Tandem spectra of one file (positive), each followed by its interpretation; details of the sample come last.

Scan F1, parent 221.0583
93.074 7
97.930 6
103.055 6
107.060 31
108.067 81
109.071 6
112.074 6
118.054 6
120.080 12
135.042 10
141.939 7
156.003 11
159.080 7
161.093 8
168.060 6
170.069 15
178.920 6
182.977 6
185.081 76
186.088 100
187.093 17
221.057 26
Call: Ion C10H10ClN4+, likely [M+H]+ of C10H9ClN4; structure open. Retention 0.7 min.
Fragment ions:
103.055 = C8H7+
107.060 = C6H7N2+
108.067 = C6H8N2+•
120.080 = C8H10N+
185.081 = C10H9N4+ loss of HCl
186.088 = C10H10N4+•
221.057 = C10H10ClN4+ precursor
Possible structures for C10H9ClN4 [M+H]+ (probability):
4-N-(6-chloropyridazin-3-yl)benzene-1,4-diamine, Nc1ccc(Nc2ccc(Cl)nn2)cc1 (0.22)
not listed (0.78)

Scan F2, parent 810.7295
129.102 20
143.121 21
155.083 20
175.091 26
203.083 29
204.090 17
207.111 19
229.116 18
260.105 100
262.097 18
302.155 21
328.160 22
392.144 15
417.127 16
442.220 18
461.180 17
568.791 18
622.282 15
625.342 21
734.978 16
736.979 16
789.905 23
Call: Not annotated. Retention 3.6 min.

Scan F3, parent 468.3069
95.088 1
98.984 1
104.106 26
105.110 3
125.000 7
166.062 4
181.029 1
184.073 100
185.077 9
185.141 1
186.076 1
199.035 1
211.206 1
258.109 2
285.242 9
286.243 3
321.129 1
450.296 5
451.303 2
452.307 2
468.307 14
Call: LPC 14:0, C22H46NO7P, [M+H]+; lysophosphatidylcholine by its class-specific fragments. Retention 5.0 min.
Fragment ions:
104.106 = C5H14NO+
125.000 = C2H6O4P+
184.073 = C5H15NO4P+
285.242 = C17H33O3+
450.296 = C22H45NO6P+ loss of H2O
468.307 = C22H47NO7P+ precursor

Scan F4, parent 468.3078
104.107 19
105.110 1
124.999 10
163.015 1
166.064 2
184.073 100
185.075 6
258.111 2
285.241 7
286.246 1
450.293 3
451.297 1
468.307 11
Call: Level 3: LPC 14:0 | C22H46NO7P | [M+H]+. Retention 5.0 min.
Fragment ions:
104.107 = C5H14NO+
124.999 = C2H6O4P+
184.073 = C5H15NO4P+
285.241 = C17H33O3+
468.307 = C22H47NO7P+ precursor

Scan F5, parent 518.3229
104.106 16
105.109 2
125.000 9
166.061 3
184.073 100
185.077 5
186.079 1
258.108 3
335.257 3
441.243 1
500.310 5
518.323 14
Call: [M+H]+ of LPC 18:3, C26H48NO7P (rule-based lipid annotation). Retention 5.2 min.
Fragment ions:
104.106 = C5H14NO+
125.000 = C2H6O4P+
184.073 = C5H15NO4P+
500.310 = C26H47NO6P+ loss of H2O
518.323 = C26H49NO7P+ precursor

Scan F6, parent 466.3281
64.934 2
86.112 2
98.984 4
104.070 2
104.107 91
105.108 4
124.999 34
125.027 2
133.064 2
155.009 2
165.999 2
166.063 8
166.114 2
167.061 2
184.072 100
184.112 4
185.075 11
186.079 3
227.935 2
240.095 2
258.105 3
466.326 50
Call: Ion C23H49NO6P+, likely [M+H]+ of C23H48NO6P; structure open. Class: Glycerophospholipids. Retention 5.3 min.
Fragment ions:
98.984 = H4O4P+
104.107 = C5H14NO+
124.999 = C2H6O4P+
166.063 = C5H13NO3P+
184.072 = C5H15NO4P+
466.326 = C23H49NO6P+ precursor

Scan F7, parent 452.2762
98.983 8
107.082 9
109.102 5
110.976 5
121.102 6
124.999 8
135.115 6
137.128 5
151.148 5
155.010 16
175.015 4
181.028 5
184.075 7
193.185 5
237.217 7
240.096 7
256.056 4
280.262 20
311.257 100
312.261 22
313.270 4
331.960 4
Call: The ion is C21H43NO7P+. Class: Glycerophospholipids. Retention 5.3 min.
Fragment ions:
98.983 = H4O4P+
109.102 = C8H13+
121.102 = C9H13+
124.999 = C2H6O4P+
151.148 = C11H19+
155.010 = C3H8O5P+
175.015 = C6H8O4P+
184.075 = C12H10NO+
256.056 = C7H15NO7P+
280.262 = C18H34NO+
311.257 = C19H35O3+

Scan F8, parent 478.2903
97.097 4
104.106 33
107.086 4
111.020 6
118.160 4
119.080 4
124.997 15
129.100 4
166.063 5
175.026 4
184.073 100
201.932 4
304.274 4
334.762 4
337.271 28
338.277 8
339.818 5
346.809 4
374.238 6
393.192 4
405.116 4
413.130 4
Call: The ion is C23H45NO7P+. Retention 5.5 min.
Fragment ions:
104.106 = C5H14NO+
111.020 = C2H8O3P+
166.063 = C5H13NO3P+
184.073 = C5H15NO4P+
337.271 = C21H37O3+

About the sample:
Source: Homo sapiens
Instrument: maXis
Study design: Human gastrointestinal mucosal biopsies and stool were profiled by untargeted LC-MS metabolomics. Aqueous and organic extraction fractions were measured separately.
Preparation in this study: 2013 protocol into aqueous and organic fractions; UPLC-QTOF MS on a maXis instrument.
Method: organic extract, maXis
Material: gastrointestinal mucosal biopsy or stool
Study: Human dataset
Accession: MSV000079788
